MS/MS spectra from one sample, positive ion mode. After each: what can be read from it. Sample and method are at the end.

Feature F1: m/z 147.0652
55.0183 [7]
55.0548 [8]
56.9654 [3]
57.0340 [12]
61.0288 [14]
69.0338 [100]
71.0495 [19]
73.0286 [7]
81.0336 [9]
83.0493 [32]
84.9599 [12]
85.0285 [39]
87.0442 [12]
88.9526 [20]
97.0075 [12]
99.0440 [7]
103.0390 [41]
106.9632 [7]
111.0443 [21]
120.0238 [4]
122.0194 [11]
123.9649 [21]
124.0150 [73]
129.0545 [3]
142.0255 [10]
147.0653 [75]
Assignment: Ion formula C6H11O4+; adduct and structure open. tR 107 s.
Structure candidates, most likely first: 0.21 Isosorbide, OC1COC2C(O)COC12 as [M+H]+; 0.08 1,5-anhydro-glucitol, OCC1OCC(O)C(O)C1O as [M+H-H2O]+; 0.07 Arabino-2-deoxyhexose, OCC1OC(O)CC(O)C1O as [M+H-H2O]+; 0.05 2-[(1R)-1,2-dihydroxyethyl]oxolane-3,4-diol, OCC(O)C1OCC(O)C1O as [M+H-H2O]+; 0.03 5-[(1R)-1,2-dihydroxyethyl]oxolane-2,4-diol, OCC(O)C1OC(O)CC1O as [M+H-H2O]+; 0.56 something else
Peak formulas, by exact mass: m/z 55.0183 C3H3O+ (C3H8O3 lost); m/z 55.0548 C4H7+ (C2H4O4 lost); m/z 57.0340 C3H5O+ (C3H6O3 lost); m/z 61.0288 C2H5O2+ (C4H6O2 lost); m/z 69.0338 C4H5O+ (C2H6O3 lost); m/z 71.0495 C4H7O+ (C2H4O3 lost); m/z 73.0286 C3H5O2+ (C3H6O2 lost); m/z 81.0336 C5H5O+ (CH6O3 lost); m/z 83.0493 C5H7O+ (CH2O2 + H2O lost); m/z 85.0285 C4H5O2+ (C2H6O2 lost); m/z 87.0442 C4H7O2+ (C2H4O2 lost); m/z 99.0440 C5H7O2+ (CH4O2 lost); m/z 103.0390 C4H7O3+ (C2H4O lost); m/z 111.0443 C6H7O2+ (2 H2O lost); m/z 147.0653 C6H11O4+ (precursor)

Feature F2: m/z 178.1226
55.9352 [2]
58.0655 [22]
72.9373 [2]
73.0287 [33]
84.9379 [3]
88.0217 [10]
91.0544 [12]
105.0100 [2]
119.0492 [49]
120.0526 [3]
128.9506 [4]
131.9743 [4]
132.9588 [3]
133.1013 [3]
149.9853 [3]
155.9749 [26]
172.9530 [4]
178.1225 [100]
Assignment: Ion formula C11H16NO+; adduct and structure open. tR 109 s.
Structure candidates for C11H16NO [M]+, most likely first: 0.40 trimethyl(phenacyl)azanium, C[N+](C)(C)CC(=O)c1ccccc1; 0.14 (2-formylphenyl)methyl-trimethylazanium, C[N+](C)(C)Cc1ccccc1C=O; 0.10 (3-formylphenyl)methyl-trimethylazanium, C[N+](C)(C)Cc1cccc(C=O)c1; 0.03 (4-formylphenyl)methyl-trimethylazanium, C[N+](C)(C)Cc1ccc(C=O)cc1; 0.33 something else
Peak formulas, by exact mass: m/z 58.0655 C3H8N+ (C8H8O lost); m/z 91.0544 C7H7+ (C4H9NO lost); m/z 119.0492 C8H7O+ (C3H9N lost); m/z 133.1013 C10H13+ (CH3NO lost); m/z 178.1225 C11H16NO+ (precursor)

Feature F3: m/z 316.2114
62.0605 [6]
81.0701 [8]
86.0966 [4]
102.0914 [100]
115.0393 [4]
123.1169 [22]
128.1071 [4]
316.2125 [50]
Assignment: Ion C16H30NO5+, likely [M+H]+ of C16H29NO5; structure open. tR 109 s.
Structure candidates for C16H29NO5 [M+H]+, most likely first: 0.11 COC(=O)CCC(=O)OCCN1C(C)(C)CC(O)CC1(C)C; 0.03 CC1(C)CC(OC(=O)CCCC(=O)O)CC(C)(C)N1CCO (in silico); 0.03 COC(=O)CCC(=O)OC1CC(C)(C)N(CCO)C(C)(C)C1 (in silico); 0.83 something else
Peak formulas, by exact mass: m/z 62.0605 C2H8NO+; m/z 81.0701 C6H9+; m/z 86.0966 C5H12N+; m/z 102.0914 C5H12NO+; m/z 123.1169 C9H15+ (C7H15NO5 lost); m/z 316.2125 C16H30NO5+ (precursor)

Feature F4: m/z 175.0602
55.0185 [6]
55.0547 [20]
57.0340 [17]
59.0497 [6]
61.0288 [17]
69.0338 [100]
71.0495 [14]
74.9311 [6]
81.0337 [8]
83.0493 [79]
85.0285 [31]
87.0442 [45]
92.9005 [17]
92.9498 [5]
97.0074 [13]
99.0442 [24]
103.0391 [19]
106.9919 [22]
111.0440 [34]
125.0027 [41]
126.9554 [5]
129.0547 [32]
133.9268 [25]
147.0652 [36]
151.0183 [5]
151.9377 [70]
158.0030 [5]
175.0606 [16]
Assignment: Ion formula C7H11O5+; adduct and structure open. tR 114 s.
Structure candidates, most likely first: 0.29 O=COC1COC2C(O)COC12 as [M+H]+; 0.06 O=COC(CO)C1OCC(O)C1O as [M+H-H2O]+; 0.03 [2-(3,4-dihydroxyoxolan-2-yl)-2-hydroxyethyl] formate, O=COCC(O)C1OCC(O)C1O as [M+H-H2O]+; 0.62 something else
Peak formulas, by exact mass: m/z 55.0185 C3H3O+ (C4H8O4 lost); m/z 55.0547 C4H7+ (C3H4O5 lost); m/z 57.0340 C3H5O+ (C4H6O4 lost); m/z 59.0497 C3H7O+ (C4H4O4 lost); m/z 61.0288 C2H5O2+ (C5H6O3 lost); m/z 69.0338 C4H5O+ (C3H6O4 lost); m/z 71.0495 C4H7O+ (C3H4O4 lost); m/z 81.0337 C5H5O+ (C2H6O4 lost); m/z 83.0493 C5H7O+ (C2H4O4 lost); m/z 85.0285 C4H5O2+ (C3H6O3 lost); m/z 87.0442 C4H7O2+ (C3H4O3 lost); m/z 99.0442 C5H7O2+ (C2H4O3 lost); m/z 103.0391 C4H7O3+ (C3H4O2 lost); m/z 111.0440 C6H7O2+ (CH2O2 + H2O lost); m/z 129.0547 C6H9O3+ (CH2O2 lost); m/z 147.0652 C6H11O4+ (CO lost); m/z 175.0606 C7H11O5+ (precursor)

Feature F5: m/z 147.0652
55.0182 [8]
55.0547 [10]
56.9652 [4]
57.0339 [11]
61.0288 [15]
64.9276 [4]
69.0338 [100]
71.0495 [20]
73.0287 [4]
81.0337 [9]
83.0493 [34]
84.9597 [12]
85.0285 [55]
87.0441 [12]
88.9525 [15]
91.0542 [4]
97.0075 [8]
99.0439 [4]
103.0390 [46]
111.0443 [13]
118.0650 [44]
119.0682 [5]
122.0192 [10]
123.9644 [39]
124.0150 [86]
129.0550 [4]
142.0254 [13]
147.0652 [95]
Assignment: Ion formula C6H11O4+; adduct and structure open. tR 132 s.
Peak formulas, by exact mass: m/z 55.0182 C3H3O+ (C3H8O3 lost); m/z 55.0547 C4H7+ (C2H4O4 lost); m/z 57.0339 C3H5O+ (C3H6O3 lost); m/z 61.0288 C2H5O2+ (C4H6O2 lost); m/z 69.0338 C4H5O+ (C2H6O3 lost); m/z 71.0495 C4H7O+ (C2H4O3 lost); m/z 81.0337 C5H5O+ (CH6O3 lost); m/z 83.0493 C5H7O+ (CH2O2 + H2O lost); m/z 85.0285 C4H5O2+ (C2H6O2 lost); m/z 87.0441 C4H7O2+ (C2H4O2 lost); m/z 99.0439 C5H7O2+ (CH4O2 lost); m/z 103.0390 C4H7O3+ (C2H4O lost); m/z 111.0443 C6H7O2+ (2 H2O lost); m/z 129.0550 C6H9O3+ (H2O lost); m/z 147.0652 C6H11O4+ (precursor)

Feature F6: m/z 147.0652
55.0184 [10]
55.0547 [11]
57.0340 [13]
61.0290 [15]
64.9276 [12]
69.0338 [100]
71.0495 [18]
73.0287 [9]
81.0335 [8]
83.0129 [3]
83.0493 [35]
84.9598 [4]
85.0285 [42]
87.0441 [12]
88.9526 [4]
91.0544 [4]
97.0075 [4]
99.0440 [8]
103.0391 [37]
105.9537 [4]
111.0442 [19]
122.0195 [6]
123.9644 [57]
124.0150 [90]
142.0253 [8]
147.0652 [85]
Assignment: Ion formula C6H11O4+; adduct and structure open. Possibly formed in the source. tR 156 s.
Peak formulas, by exact mass: m/z 55.0184 C3H3O+ (C3H8O3 lost); m/z 55.0547 C4H7+ (C2H4O4 lost); m/z 57.0340 C3H5O+ (C3H6O3 lost); m/z 61.0290 C2H5O2+ (C4H6O2 lost); m/z 69.0338 C4H5O+ (C2H6O3 lost); m/z 71.0495 C4H7O+ (C2H4O3 lost); m/z 73.0287 C3H5O2+ (C3H6O2 lost); m/z 81.0335 C5H5O+ (CH6O3 lost); m/z 83.0493 C5H7O+ (CH2O2 + H2O lost); m/z 85.0285 C4H5O2+ (C2H6O2 lost); m/z 87.0441 C4H7O2+ (C2H4O2 lost); m/z 99.0440 C5H7O2+ (CH4O2 lost); m/z 103.0391 C4H7O3+ (C2H4O lost); m/z 111.0442 C6H7O2+ (2 H2O lost); m/z 147.0652 C6H11O4+ (precursor)

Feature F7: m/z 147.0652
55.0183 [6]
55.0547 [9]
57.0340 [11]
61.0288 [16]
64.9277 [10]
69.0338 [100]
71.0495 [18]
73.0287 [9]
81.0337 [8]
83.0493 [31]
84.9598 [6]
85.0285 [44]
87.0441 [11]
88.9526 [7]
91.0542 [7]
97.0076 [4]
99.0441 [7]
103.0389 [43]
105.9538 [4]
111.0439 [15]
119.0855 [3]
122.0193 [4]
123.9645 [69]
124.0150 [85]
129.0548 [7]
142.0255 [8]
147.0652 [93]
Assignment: Ion formula C6H11O4+; adduct and structure open. tR 167 s.
Structure candidates, most likely first: 0.21 Isosorbide, OC1COC2C(O)COC12 as [M+H]+; 0.08 1,5-anhydro-glucitol, OCC1OCC(O)C(O)C1O as [M+H-H2O]+; 0.07 Arabino-2-deoxyhexose, OCC1OC(O)CC(O)C1O as [M+H-H2O]+; 0.05 2-[(1R)-1,2-dihydroxyethyl]oxolane-3,4-diol, OCC(O)C1OCC(O)C1O as [M+H-H2O]+; 0.03 5-[(1R)-1,2-dihydroxyethyl]oxolane-2,4-diol, OCC(O)C1OC(O)CC1O as [M+H-H2O]+; 0.56 something else
Peak formulas, by exact mass: m/z 55.0183 C3H3O+ (C3H8O3 lost); m/z 55.0547 C4H7+ (C2H4O4 lost); m/z 57.0340 C3H5O+ (C3H6O3 lost); m/z 61.0288 C2H5O2+ (C4H6O2 lost); m/z 69.0338 C4H5O+ (C2H6O3 lost); m/z 71.0495 C4H7O+ (C2H4O3 lost); m/z 73.0287 C3H5O2+ (C3H6O2 lost); m/z 81.0337 C5H5O+ (CH6O3 lost); m/z 83.0493 C5H7O+ (CH2O2 + H2O lost); m/z 85.0285 C4H5O2+ (C2H6O2 lost); m/z 87.0441 C4H7O2+ (C2H4O2 lost); m/z 99.0441 C5H7O2+ (CH4O2 lost); m/z 103.0389 C4H7O3+ (C2H4O lost); m/z 111.0439 C6H7O2+ (2 H2O lost); m/z 129.0548 C6H9O3+ (H2O lost); m/z 147.0652 C6H11O4+ (precursor)

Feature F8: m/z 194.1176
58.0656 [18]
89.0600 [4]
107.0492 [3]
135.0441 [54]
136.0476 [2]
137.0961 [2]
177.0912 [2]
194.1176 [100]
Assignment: Ion C11H16NO2+, likely [M]+ of C11H16NO2; structure open. tR 169 s.
Structure candidates for C11H16NO2 [M]+, most likely first: 0.57 (4-carboxyphenyl)methyl-trimethylazanium, C[N+](C)(C)Cc1ccc(C(=O)O)cc1; 0.06 (3-carboxyphenyl)methyl-trimethylazanium, C[N+](C)(C)Cc1cccc(C(=O)O)c1; 0.37 something else
Peak formulas, by exact mass: m/z 58.0656 C3H8N+ (C8H8O2 lost); m/z 107.0492 C7H7O+ (C4H9NO lost); m/z 135.0441 C8H7O2+ (C3H9N lost); m/z 194.1176 C11H16NO2+ (precursor)

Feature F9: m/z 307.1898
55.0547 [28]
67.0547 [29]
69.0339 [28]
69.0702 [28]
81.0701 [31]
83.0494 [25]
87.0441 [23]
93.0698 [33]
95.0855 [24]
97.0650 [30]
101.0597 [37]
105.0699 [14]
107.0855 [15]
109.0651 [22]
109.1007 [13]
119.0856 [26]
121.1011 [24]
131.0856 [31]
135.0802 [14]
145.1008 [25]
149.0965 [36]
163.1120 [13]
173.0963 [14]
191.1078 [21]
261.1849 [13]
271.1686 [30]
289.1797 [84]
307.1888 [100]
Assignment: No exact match. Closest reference: FA 18:2;O3 ([M+H-2H2O]+ 293.2111), shifted by +13.9793 (+O -H2). Ion formula C18H27O4+. The scaffold is a hypothesis. tR 177 s.
Peak formulas, by exact mass: m/z 55.0547 C4H7+; m/z 67.0547 C5H7+; m/z 69.0339 C4H5O+; m/z 69.0702 C5H9+; m/z 81.0701 C6H9+; m/z 83.0494 C5H7O+; m/z 93.0698 C7H9+; m/z 95.0855 C7H11+; m/z 97.0650 C6H9O+; m/z 105.0699 C8H9+; m/z 107.0855 C8H11+; m/z 109.0651 C7H9O+ (C11H18O3 lost); m/z 109.1007 C8H13+ (C10H14O4 lost); m/z 119.0856 C9H11+ (C9H16O4 lost); m/z 121.1011 C9H13+ (C9H14O4 lost); m/z 131.0856 C10H11+ (C8H16O4 lost); m/z 135.0802 C9H11O+ (C9H16O3 lost); m/z 145.1008 C11H13+ (C7H14O4 lost); m/z 149.0965 C10H13O+ (C8H14O3 lost); m/z 163.1120 C11H15O+ (C7H12O3 lost); m/z 173.0963 C12H13O+ (C6H14O3 lost); m/z 261.1849 C17H25O2+ (CH2O2 lost); m/z 271.1686 C18H23O2+ (2 H2O lost); m/z 289.1797 C18H25O3+ (H2O lost); m/z 307.1888 C18H27O4+ (precursor)

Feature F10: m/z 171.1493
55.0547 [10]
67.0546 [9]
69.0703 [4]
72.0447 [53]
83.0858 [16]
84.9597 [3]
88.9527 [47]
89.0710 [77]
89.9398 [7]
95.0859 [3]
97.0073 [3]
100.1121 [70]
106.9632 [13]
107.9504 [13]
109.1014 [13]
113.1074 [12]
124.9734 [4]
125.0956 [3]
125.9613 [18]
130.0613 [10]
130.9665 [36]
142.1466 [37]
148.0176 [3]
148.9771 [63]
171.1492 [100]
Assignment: Ion C9H19N2O+, likely [M+H]+ of C9H18N2O; structure open. tR 179 s.
Structure candidates for C9H18N2O [M+H]+, most likely first: 0.33 3-Cyclohexyl-1,1-dimethylurea, CN(C)C(=O)NC1CCCCC1; 0.04 1-Cyclohexyl-3-ethylurea, CCNC(=O)NC1CCCCC1; 0.63 something else
Peak formulas, by exact mass: m/z 55.0547 C4H7+ (C5H12N2O lost); m/z 67.0546 C5H7+ (C4H12N2O lost); m/z 69.0703 C5H9+ (C4H10N2O lost); m/z 72.0447 C3H6NO+ (C6H13N lost); m/z 83.0858 C6H11+ (C3H8N2O lost); m/z 89.0710 C3H9N2O+ (C6H10 lost); m/z 100.1121 C6H14N+ (C3H5NO lost); m/z 109.1014 C8H13+ (CH6N2O lost); m/z 113.1074 C6H13N2+ (C3H6O lost); m/z 171.1492 C9H19N2O+ (precursor)

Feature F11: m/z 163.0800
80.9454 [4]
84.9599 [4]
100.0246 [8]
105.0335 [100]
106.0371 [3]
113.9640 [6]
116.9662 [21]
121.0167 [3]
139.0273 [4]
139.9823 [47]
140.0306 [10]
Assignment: Not annotated. tR 184 s.

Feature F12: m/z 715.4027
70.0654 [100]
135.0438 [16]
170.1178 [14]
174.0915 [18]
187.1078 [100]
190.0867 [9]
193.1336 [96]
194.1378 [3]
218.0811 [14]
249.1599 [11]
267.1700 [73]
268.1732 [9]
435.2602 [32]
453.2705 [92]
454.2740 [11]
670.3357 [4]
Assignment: Unknown. tR 188 s.

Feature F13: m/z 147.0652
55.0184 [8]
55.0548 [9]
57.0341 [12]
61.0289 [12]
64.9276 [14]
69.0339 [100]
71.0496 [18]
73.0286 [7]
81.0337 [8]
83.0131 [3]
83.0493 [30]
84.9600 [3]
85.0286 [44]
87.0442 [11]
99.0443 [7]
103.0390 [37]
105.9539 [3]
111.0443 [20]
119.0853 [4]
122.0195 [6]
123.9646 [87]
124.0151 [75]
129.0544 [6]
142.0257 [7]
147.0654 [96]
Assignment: Ion formula C6H11O4+; adduct and structure open. tR 190 s.
Structure candidates, most likely first: 0.21 Isosorbide, OC1COC2C(O)COC12 as [M+H]+; 0.08 1,5-anhydro-glucitol, OCC1OCC(O)C(O)C1O as [M+H-H2O]+; 0.07 Arabino-2-deoxyhexose, OCC1OC(O)CC(O)C1O as [M+H-H2O]+; 0.05 2-[(1R)-1,2-dihydroxyethyl]oxolane-3,4-diol, OCC(O)C1OCC(O)C1O as [M+H-H2O]+; 0.03 5-[(1R)-1,2-dihydroxyethyl]oxolane-2,4-diol, OCC(O)C1OC(O)CC1O as [M+H-H2O]+; 0.56 something else
Peak formulas, by exact mass: m/z 55.0184 C3H3O+ (C3H8O3 lost); m/z 55.0548 C4H7+ (C2H4O4 lost); m/z 57.0341 C3H5O+ (C3H6O3 lost); m/z 61.0289 C2H5O2+ (C4H6O2 lost); m/z 69.0339 C4H5O+ (C2H6O3 lost); m/z 71.0496 C4H7O+ (C2H4O3 lost); m/z 73.0286 C3H5O2+ (C3H6O2 lost); m/z 81.0337 C5H5O+ (CH6O3 lost); m/z 83.0493 C5H7O+ (CH2O2 + H2O lost); m/z 85.0286 C4H5O2+ (C2H6O2 lost); m/z 87.0442 C4H7O2+ (C2H4O2 lost); m/z 99.0443 C5H7O2+ (CH4O2 lost); m/z 103.0390 C4H7O3+ (C2H4O lost); m/z 111.0443 C6H7O2+ (2 H2O lost); m/z 129.0544 C6H9O3+ (H2O lost); m/z 147.0654 C6H11O4+ (precursor)

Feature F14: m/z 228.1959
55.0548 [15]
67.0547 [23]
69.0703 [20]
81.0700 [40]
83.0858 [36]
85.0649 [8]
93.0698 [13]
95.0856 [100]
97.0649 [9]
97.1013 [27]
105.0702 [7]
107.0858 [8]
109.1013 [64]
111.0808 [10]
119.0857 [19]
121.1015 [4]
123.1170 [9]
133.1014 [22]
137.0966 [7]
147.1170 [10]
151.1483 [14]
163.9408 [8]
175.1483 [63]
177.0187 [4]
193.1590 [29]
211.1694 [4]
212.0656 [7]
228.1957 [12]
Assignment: Ion formula C13H26NO2+; adduct and structure open. tR 202 s.
Peak formulas, by exact mass: m/z 55.0548 C4H7+ (C9H19NO2 lost); m/z 67.0547 C5H7+ (C8H19NO2 lost); m/z 69.0703 C5H9+ (C8H17NO2 lost); m/z 81.0700 C6H9+ (C7H17NO2 lost); m/z 83.0858 C6H11+ (C7H15NO2 lost); m/z 85.0649 C5H9O+ (C8H17NO lost); m/z 93.0698 C7H9+ (C6H17NO2 lost); m/z 95.0856 C7H11+ (C6H15NO2 lost); m/z 97.0649 C6H9O+ (C7H17NO lost); m/z 97.1013 C7H13+ (C6H13NO2 lost); m/z 105.0702 C8H9+ (C5H17NO2 lost); m/z 107.0858 C8H11+ (C5H15NO2 lost); m/z 109.1013 C8H13+ (C5H13NO2 lost); m/z 111.0808 C7H11O+ (C6H15NO lost); m/z 119.0857 C9H11+ (C4H15NO2 lost); m/z 121.1015 C9H13+ (C4H13NO2 lost); m/z 123.1170 C9H15+ (C4H11NO2 lost); m/z 133.1014 C10H13+ (C3H13NO2 lost); m/z 147.1170 C11H15+ (C2H11NO2 lost); m/z 151.1483 C11H19+ (C2H7NO2 lost); m/z 175.1483 C13H19+ (2 H2O + NH3 lost); m/z 193.1590 C13H21O+ (H2O + NH3 lost); m/z 211.1694 C13H23O2+ (NH3 lost); m/z 228.1957 C13H26NO2+ (precursor)

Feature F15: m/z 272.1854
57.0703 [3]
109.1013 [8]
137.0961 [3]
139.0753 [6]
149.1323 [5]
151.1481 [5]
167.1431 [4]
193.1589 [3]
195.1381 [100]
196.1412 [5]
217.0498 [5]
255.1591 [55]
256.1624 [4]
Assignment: Ion formula C14H26NO4+; adduct and structure open. tR 203 s.
Peak formulas, by exact mass: m/z 109.1013 C8H13+ (C6H13NO4 lost); m/z 139.0753 C8H11O2+ (C6H15NO2 lost); m/z 149.1323 C11H17+ (C3H9NO4 lost); m/z 151.1481 C11H19+ (C3H7NO4 lost); m/z 195.1381 C12H19O2+ (C2H7NO2 lost); m/z 255.1591 C14H23O4+ (NH3 lost)

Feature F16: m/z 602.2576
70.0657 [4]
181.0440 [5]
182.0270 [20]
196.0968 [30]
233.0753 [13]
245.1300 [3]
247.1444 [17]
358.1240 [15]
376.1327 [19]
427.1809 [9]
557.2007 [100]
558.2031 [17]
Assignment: No confident match or formula. tR 212 s.

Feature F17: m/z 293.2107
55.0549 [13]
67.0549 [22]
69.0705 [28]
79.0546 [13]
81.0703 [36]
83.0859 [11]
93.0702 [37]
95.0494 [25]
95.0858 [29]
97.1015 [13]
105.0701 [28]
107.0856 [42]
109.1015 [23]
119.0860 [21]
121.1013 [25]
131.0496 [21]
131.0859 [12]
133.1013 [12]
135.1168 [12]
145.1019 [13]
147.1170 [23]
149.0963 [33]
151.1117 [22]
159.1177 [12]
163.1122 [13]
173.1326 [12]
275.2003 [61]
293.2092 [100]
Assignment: Ion formula C18H29O3+; adduct and structure open. Likely class: Fatty Acyls. tR 218 s.
Peak formulas, by exact mass: m/z 55.0549 C4H7+; m/z 67.0549 C5H7+; m/z 69.0705 C5H9+; m/z 79.0546 C6H7+; m/z 81.0703 C6H9+; m/z 83.0859 C6H11+; m/z 93.0702 C7H9+; m/z 95.0494 C6H7O+ (C12H22O2 lost); m/z 95.0858 C7H11+ (C11H18O3 lost); m/z 97.1015 C7H13+ (C11H16O3 lost); m/z 105.0701 C8H9+ (C10H20O3 lost); m/z 107.0856 C8H11+ (C10H18O3 lost); m/z 109.1015 C8H13+ (C10H16O3 lost); m/z 119.0860 C9H11+ (C9H18O3 lost); m/z 121.1013 C9H13+ (C9H16O3 lost); m/z 131.0496 C9H7O+ (C9H22O2 lost); m/z 131.0859 C10H11+ (C8H18O3 lost); m/z 133.1013 C10H13+ (C8H16O3 lost); m/z 135.1168 C10H15+ (C8H14O3 lost); m/z 145.1019 C11H13+ (C7H16O3 lost); m/z 147.1170 C11H15+ (C7H14O3 lost); m/z 149.0963 C10H13O+ (C8H16O2 lost); m/z 151.1117 C10H15O+ (C8H14O2 lost); m/z 159.1177 C12H15+ (C6H14O3 lost); m/z 163.1122 C11H15O+ (C7H14O2 lost); m/z 173.1326 C13H17+ (C5H12O3 lost); m/z 275.2003 C18H27O2+ (H2O lost); m/z 293.2092 C18H29O3+ (precursor)

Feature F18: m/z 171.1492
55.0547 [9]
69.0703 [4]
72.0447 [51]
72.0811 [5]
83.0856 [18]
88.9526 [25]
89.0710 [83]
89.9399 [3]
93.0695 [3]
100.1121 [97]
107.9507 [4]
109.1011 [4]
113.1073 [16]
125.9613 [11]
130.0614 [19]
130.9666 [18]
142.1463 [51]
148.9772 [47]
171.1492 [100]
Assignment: Ion C9H19N2O+, likely [M+H]+ of C9H18N2O; structure open. tR 218 s.
Structure candidates for C9H18N2O [M+H]+, most likely first: 0.33 3-Cyclohexyl-1,1-dimethylurea, CN(C)C(=O)NC1CCCCC1; 0.04 1-Cyclohexyl-3-ethylurea, CCNC(=O)NC1CCCCC1; 0.63 something else
Peak formulas, by exact mass: m/z 55.0547 C4H7+ (C5H12N2O lost); m/z 69.0703 C5H9+ (C4H10N2O lost); m/z 72.0447 C3H6NO+ (C6H13N lost); m/z 72.0811 C4H10N+ (C5H9NO lost); m/z 83.0856 C6H11+ (C3H8N2O lost); m/z 89.0710 C3H9N2O+ (C6H10 lost); m/z 100.1121 C6H14N+ (C3H5NO lost); m/z 113.1073 C6H13N2+ (C3H6O lost); m/z 171.1492 C9H19N2O+ (precursor)

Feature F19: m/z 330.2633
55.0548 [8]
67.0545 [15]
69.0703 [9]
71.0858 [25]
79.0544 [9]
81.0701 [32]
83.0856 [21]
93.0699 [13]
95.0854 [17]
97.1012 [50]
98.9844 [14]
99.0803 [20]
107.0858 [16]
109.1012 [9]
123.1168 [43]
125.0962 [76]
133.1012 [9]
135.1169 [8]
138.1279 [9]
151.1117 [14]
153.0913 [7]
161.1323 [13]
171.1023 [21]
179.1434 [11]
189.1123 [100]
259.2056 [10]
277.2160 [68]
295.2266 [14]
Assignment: Ion C18H36NO4+, likely [M+NH4]+ of C18H32O4; structure open. tR 223 s.
Peak formulas, by exact mass: m/z 55.0548 C4H7+; m/z 67.0545 C5H7+; m/z 69.0703 C5H9+; m/z 71.0858 C5H11+; m/z 79.0544 C6H7+; m/z 81.0701 C6H9+; m/z 83.0856 C6H11+; m/z 93.0699 C7H9+; m/z 95.0854 C7H11+; m/z 97.1012 C7H13+; m/z 99.0803 C6H11O+; m/z 107.0858 C8H11+; m/z 109.1012 C8H13+; m/z 123.1168 C9H15+; m/z 125.0962 C8H13O+; m/z 133.1012 C10H13+ (C8H23NO4 lost); m/z 135.1169 C10H15+ (C8H21NO4 lost); m/z 151.1117 C10H15O+ (C8H21NO3 lost); m/z 153.0913 C9H13O2+ (C9H23NO2 lost); m/z 161.1323 C12H17+ (C6H19NO4 lost); m/z 171.1023 C9H15O3+ (C9H21NO lost); m/z 179.1434 C12H19O+ (C6H17NO3 lost); m/z 189.1123 C9H17O4+ (C9H19N lost); m/z 259.2056 C18H27O+ (H9NO3 lost); m/z 277.2160 C18H29O2+ (2 H2O + NH3 lost); m/z 295.2266 C18H31O3+ (H2O + NH3 lost)

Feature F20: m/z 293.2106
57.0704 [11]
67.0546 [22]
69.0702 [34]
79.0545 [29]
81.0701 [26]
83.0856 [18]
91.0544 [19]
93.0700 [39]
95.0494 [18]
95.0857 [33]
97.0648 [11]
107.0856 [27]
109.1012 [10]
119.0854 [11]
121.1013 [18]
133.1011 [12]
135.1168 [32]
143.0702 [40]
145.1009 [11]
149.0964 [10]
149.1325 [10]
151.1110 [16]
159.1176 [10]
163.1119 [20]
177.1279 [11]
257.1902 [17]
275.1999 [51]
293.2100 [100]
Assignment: Ion formula C18H29O3+; adduct and structure open. tR 228 s.
Peak formulas, by exact mass: m/z 57.0704 C4H9+; m/z 67.0546 C5H7+; m/z 69.0702 C5H9+; m/z 79.0545 C6H7+; m/z 81.0701 C6H9+; m/z 83.0856 C6H11+; m/z 91.0544 C7H7+; m/z 93.0700 C7H9+; m/z 95.0494 C6H7O+ (C12H22O2 lost); m/z 95.0857 C7H11+ (C11H18O3 lost); m/z 97.0648 C6H9O+ (C12H20O2 lost); m/z 107.0856 C8H11+ (C10H18O3 lost); m/z 109.1012 C8H13+ (C10H16O3 lost); m/z 119.0854 C9H11+ (C9H18O3 lost); m/z 121.1013 C9H13+ (C9H16O3 lost); m/z 133.1011 C10H13+ (C8H16O3 lost); m/z 135.1168 C10H15+ (C8H14O3 lost); m/z 143.0702 C7H11O3+ (C11H18 lost); m/z 145.1009 C11H13+ (C7H16O3 lost); m/z 149.0964 C10H13O+ (C8H16O2 lost); m/z 149.1325 C11H17+ (C7H12O3 lost); m/z 151.1110 C10H15O+ (C8H14O2 lost); m/z 159.1176 C12H15+ (C6H14O3 lost); m/z 163.1119 C11H15O+ (C7H14O2 lost); m/z 177.1279 C12H17O+ (C6H12O2 lost); m/z 257.1902 C18H25O+ (2 H2O lost); m/z 275.1999 C18H27O2+ (H2O lost); m/z 293.2100 C18H29O3+ (precursor)

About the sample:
Source given for the study: environmental samples
Mass spectrometer: Q Exactive
Preparation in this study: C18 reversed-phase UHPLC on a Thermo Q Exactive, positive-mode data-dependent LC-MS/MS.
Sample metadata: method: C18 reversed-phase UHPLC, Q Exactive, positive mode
Title: EMP 500 Metabolomics
Repository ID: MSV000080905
